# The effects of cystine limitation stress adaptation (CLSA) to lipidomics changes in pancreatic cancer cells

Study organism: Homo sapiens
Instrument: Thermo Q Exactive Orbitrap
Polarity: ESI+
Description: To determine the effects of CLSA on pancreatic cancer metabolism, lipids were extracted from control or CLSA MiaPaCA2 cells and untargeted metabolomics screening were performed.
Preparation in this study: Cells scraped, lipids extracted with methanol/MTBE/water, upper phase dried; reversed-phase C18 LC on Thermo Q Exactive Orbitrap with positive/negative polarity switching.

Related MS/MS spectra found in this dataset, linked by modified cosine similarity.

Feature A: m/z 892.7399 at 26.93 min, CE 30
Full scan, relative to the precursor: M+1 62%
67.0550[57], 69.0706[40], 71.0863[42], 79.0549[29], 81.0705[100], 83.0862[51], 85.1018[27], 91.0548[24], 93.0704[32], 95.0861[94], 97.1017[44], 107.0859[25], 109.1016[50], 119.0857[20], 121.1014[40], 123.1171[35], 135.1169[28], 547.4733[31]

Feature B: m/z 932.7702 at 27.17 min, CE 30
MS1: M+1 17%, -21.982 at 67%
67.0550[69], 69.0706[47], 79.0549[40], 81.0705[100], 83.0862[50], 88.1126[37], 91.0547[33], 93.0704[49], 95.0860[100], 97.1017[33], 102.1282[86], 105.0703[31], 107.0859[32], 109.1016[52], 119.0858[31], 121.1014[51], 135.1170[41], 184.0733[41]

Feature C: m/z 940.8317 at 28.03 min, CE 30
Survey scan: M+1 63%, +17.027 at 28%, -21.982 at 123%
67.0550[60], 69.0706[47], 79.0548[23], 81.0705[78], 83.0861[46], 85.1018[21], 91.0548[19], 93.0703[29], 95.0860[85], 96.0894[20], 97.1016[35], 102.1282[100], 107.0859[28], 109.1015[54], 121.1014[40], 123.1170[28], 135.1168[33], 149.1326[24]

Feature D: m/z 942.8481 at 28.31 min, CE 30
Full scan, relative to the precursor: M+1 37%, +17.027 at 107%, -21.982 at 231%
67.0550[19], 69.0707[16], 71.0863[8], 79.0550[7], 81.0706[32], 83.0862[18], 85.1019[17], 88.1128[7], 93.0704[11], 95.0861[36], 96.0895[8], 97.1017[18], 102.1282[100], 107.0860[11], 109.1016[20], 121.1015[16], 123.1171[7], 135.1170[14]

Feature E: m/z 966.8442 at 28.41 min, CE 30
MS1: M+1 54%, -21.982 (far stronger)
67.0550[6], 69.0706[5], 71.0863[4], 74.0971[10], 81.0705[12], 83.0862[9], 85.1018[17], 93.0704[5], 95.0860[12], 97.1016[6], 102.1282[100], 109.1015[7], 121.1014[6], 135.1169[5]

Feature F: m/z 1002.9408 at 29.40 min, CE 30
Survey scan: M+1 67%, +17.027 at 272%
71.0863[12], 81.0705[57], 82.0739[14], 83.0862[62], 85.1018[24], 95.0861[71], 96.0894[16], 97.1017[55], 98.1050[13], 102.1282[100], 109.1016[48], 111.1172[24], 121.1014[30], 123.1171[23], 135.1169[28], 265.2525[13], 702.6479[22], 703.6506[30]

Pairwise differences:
B - A: 40.0303 (+C3H4)
C - B: 8.0615 (+H8)
D - C: 2.0164 (+H2)
E - D: 23.9961 (+C2)
F - D: 60.0927 (+C4H12)

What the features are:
A: Likely formula C57H94O6 ([M+NH4]+, ion C57H98NO6+). Likely class: Glycerolipids.
B: Precursor ion composition C60H102NO6+; no structure assigned.
C: Composition C60H110NO6+; not identified further. Likely class: Glycerolipids. (p = 0.99)
D: Composition C60H112NO6+; not identified further. Likely class: Glycerolipids.
E: Composition C62H112NO6+; not identified further. Likely class: Glycerolipids. (p = 0.91)
F: Composition C64H124NO6+; not identified further. Likely class: Glycerolipids.
